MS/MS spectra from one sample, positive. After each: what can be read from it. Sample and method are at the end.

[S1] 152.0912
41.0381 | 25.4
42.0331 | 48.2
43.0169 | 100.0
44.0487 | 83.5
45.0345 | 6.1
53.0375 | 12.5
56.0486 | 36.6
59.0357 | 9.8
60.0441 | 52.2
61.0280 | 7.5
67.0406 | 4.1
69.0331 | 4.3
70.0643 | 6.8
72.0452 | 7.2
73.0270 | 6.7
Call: C5H14NO4+; most likely C5H13NO4 as [M+H]+. No structure assigned. Class: Organooxygen compounds. RT = 89 s.
Ranked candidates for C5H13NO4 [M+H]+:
  19% 1-amino-1-deoxy-d-arabinitol, NCC(O)C(O)C(O)CO
  16% 4-aminopentane-1,2,3,5-tetrol, NC(CO)C(O)C(O)CO
  65% something else
Assigned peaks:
  72.0452: C3H6NO+ loss of C2H8O3
  70.0643: C4H8N+ loss of CH6O4
  69.0331: C4H5O+ loss of CH9NO3
  61.0280: C2H5O2+ loss of C3H9NO2
  60.0441: C2H6NO+ loss of C3H8O3
  56.0486: C3H6N+ loss of C2H8O4
  53.0375: C4H5+ loss of CH9NO4
  44.0487: C2H6N+
  43.0169: C2H3O+
  42.0331: C2H4N+
  41.0381: C3H5+

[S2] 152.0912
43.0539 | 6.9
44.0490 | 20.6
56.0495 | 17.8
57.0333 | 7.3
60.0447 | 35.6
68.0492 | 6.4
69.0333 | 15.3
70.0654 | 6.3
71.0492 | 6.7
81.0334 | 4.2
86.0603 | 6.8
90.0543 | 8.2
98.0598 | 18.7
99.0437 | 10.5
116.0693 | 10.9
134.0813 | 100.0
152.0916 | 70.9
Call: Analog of Kanosamine (NC(C(O)C=O)C(O)C(O)CO); mass difference -27.9949, -CO. Likely C5H13NO4, observed as [M+H]+. The scaffold is a hypothesis. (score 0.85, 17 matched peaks). RT = 90 s.
Assigned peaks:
  152.0916: precursor
  134.0813: C5H12NO3+ loss of H2O
  116.0693: C5H10NO2+ loss of 2 H2O
  99.0437: C5H7O2+ loss of 2 H2O + NH3
  98.0598: C5H8NO+ loss of 3 H2O
  90.0543: C3H8NO2+ loss of C2H6O2
  86.0603: C4H8NO+ loss of CH6O3
  81.0334: C5H5O+ loss of H9NO3
  71.0492: C4H7O+ loss of CH7NO3
  70.0654: C4H8N+ loss of CH6O4
  69.0333: C4H5O+ loss of CH9NO3
  68.0492: C4H6N+ loss of CH8O4
  60.0447: C2H6NO+ loss of C3H8O3
  57.0333: C3H5O+ loss of C2H9NO3
  56.0495: C3H6N+ loss of C2H8O4
  44.0490: C2H6N+

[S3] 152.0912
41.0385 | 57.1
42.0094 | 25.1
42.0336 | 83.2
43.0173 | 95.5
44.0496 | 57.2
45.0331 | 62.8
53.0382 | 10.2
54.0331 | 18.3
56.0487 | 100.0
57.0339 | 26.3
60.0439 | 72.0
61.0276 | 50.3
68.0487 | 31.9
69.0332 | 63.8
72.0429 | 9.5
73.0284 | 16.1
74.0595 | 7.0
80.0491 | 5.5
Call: The ion is C5H14NO4+. Class: Organooxygen compounds. RT = 90 s.
Assigned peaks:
  80.0491: C5H6N+ loss of H8O4
  74.0595: C3H8NO+ loss of C2H6O3
  73.0284: C3H5O2+ loss of C2H9NO2
  69.0332: C4H5O+ loss of CH9NO3
  68.0487: C4H6N+ loss of CH8O4
  61.0276: C2H5O2+ loss of C3H9NO2
  60.0439: C2H6NO+ loss of C3H8O3
  57.0339: C3H5O+ loss of C2H9NO3
  56.0487: C3H6N+ loss of C2H8O4
  54.0331: C3H4N+ loss of C2H10O4
  53.0382: C4H5+ loss of CH9NO4
  45.0331: C2H5O+
  44.0496: C2H6N+
  43.0173: C2H3O+
  42.0336: C2H4N+
  41.0385: C3H5+

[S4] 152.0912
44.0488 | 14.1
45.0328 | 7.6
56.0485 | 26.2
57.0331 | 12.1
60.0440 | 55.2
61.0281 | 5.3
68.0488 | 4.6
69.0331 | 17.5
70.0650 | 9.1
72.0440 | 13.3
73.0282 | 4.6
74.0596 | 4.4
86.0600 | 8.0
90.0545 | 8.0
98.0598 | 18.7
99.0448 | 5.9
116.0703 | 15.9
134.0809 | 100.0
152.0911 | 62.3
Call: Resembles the [M+H]+ spectrum of Kanosamine (NC(C(O)C=O)C(O)C(O)CO, m/z 180.0866); the precursor differs by -CO. Formula C5H13NO4, [M+H]+. Treat the relationship as a lead only. RT = 89 s.
Assigned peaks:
  152.0911: precursor
  134.0809: C5H12NO3+ loss of H2O
  116.0703: C5H10NO2+ loss of 2 H2O
  98.0598: C5H8NO+ loss of 3 H2O
  90.0545: C3H8NO2+ loss of C2H6O2
  86.0600: C4H8NO+ loss of CH6O3
  74.0596: C3H8NO+ loss of C2H6O3
  73.0282: C3H5O2+ loss of C2H9NO2
  72.0440: C3H6NO+ loss of C2H8O3
  70.0650: C4H8N+ loss of CH6O4
  69.0331: C4H5O+ loss of CH9NO3
  68.0488: C4H6N+ loss of CH8O4
  61.0281: C2H5O2+ loss of C3H9NO2
  60.0440: C2H6NO+ loss of C3H8O3
  57.0331: C3H5O+ loss of C2H9NO3
  56.0485: C3H6N+ loss of C2H8O4
  45.0328: C2H5O+
  44.0488: C2H6N+

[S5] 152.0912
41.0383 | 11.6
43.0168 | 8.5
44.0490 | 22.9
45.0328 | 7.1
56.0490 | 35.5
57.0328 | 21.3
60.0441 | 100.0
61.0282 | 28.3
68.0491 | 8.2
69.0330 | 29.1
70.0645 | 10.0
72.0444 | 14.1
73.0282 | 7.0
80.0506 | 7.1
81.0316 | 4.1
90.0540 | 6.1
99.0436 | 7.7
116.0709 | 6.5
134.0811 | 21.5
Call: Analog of 2-amino-3,4,5,6-tetrahydroxyhexanal (NC(C=O)C(O)C(O)C(O)CO); mass difference -27.9949, -CO. Likely C5H13NO4, observed as [M+H]+. The scaffold is a hypothesis. RT = 89 s.
Assigned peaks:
  134.0811: C5H12NO3+ loss of H2O
  116.0709: C5H10NO2+ loss of 2 H2O
  99.0436: C5H7O2+ loss of 2 H2O + NH3
  73.0282: C3H5O2+ loss of C2H9NO2
  72.0444: C3H6NO+ loss of C2H8O3
  70.0645: C4H8N+ loss of CH6O4
  69.0330: C4H5O+ loss of CH9NO3
  68.0491: C4H6N+ loss of CH8O4
  61.0282: C2H5O2+ loss of C3H9NO2
  60.0441: C2H6NO+ loss of C3H8O3
  57.0328: C3H5O+ loss of C2H9NO3
  56.0490: C3H6N+ loss of C2H8O4
  45.0328: C2H5O+
  44.0490: C2H6N+
  41.0383: C3H5+

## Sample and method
Organism: Aspergillus section Flavi
Acquired on: Agilent Quadrupole Time-of-Flight LC/MS
Time: 7 days
Extract: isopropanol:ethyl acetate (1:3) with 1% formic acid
Material: agar culture plugs
Medium: Czapek yeast agar (CYA)
Title: Chemodiversity in Aspergillus section Flavi
